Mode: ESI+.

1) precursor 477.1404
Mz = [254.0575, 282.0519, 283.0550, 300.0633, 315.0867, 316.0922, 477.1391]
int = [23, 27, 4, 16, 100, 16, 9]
assignment = ["", "", "", "", "C17H15O6+", "", "precursor"]
linaroside, COc1ccc(-c2cc(=O)c3c(O)c(OC)c(OC4OC(CO)C(O)C(O)C4O)cc3o2)cc1 or a close isomer (C23H24O11, [M+H]+). Likely class: Flavonoids. (p = 0.99). Elutes at 149 s.

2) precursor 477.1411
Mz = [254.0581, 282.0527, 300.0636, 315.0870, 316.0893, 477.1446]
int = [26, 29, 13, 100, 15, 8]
assignment = ["", "", "", "C17H15O6+", "", "precursor"]
linaroside, COc1ccc(-c2cc(=O)c3c(O)c(OC)c(OC4OC(CO)C(O)C(O)C4O)cc3o2)cc1 or a close isomer (C23H24O11, [M+H]+). Likely class: Flavonoids. (p = 0.99). Elutes at 150 s.

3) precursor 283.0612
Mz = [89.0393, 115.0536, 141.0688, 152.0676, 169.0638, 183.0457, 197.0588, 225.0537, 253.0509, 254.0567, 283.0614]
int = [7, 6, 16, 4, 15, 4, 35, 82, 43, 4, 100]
assignment = ["C7H5+", "C9H7+", "", "", "C12H9O+", "C12H7O2+", "C13H9O2+ (loss of C3H2O3)", "C14H9O3+ (loss of C2H2O2)", "C15H9O4+ (loss of CH2O)", "", "precursor"]
Ion C16H11O5+, likely [M+H]+ of C16H10O5; structure open. Likely class: Isoflavonoids. (p = 0.97). Elutes at 175 s.
Structure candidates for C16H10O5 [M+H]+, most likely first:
  Pseudobaptigenin, O=c1c(-c2ccc3c(c2)OCO3)coc2cc(O)ccc12: 0.21
  Dehydromaackiain, Oc1ccc2c(c1)OCc1c-2oc2cc3c(cc12)OCO3: 0.06
  not listed: 0.73

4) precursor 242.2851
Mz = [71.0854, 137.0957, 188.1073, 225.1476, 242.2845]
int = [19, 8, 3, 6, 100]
assignment = ["C5H11+", "", "", "", "precursor"]
Composition C16H36N+; not identified further. Likely class: Organonitrogen compounds. (p = 0.95). Elutes at 227 s.

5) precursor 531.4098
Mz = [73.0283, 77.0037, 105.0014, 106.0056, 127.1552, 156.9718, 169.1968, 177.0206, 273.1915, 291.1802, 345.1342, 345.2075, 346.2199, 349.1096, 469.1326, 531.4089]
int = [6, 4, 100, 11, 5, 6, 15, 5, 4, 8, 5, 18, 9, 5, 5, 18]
assignment = ["C3H5O2+", "", "C3H5O2S+", "", "", "", "C12H25+", "C6H9O4S+", "C15H29O2S+", "C18H27OS+", "", "C18H33O4S+", "", "", "", "precursor"]
Ion C30H59O5S+, likely [M+H]+ of C30H58O5S; structure open. Likely class: Carboxylic acids and derivatives. (p = 0.94). Elutes at 347 s.
Structure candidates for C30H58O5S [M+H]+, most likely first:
  Didodecyl 3,3'-sulphinylbispropionate, CCCCCCCCCCCCOC(=O)CC[S+]([O-])CCC(=O)OCCCCCCCCCCCC: 0.30
  CCCCCCCCCCCCOC(=O)CCSCCC(=O)OCCCCCCC(O)CCCCC: 0.04
  CCCCCCCCCCCCOC(=O)CCSCC(O)C(=O)OCCCCCCCCCCCC: 0.03
  CCCCCCCCCCCCOC(=O)CCSCCC(=O)OCCCCCCCCCCCCO (in silico): 0.03
  not listed: 0.60

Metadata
MS platform: Maxis II HD Bruker q-TOF
Material: 3-benzyl-2,3,6,7,8,8a-hexahydropyrrolo[1,2-a]pyrazine-1,4-dione
Run type: standard
Data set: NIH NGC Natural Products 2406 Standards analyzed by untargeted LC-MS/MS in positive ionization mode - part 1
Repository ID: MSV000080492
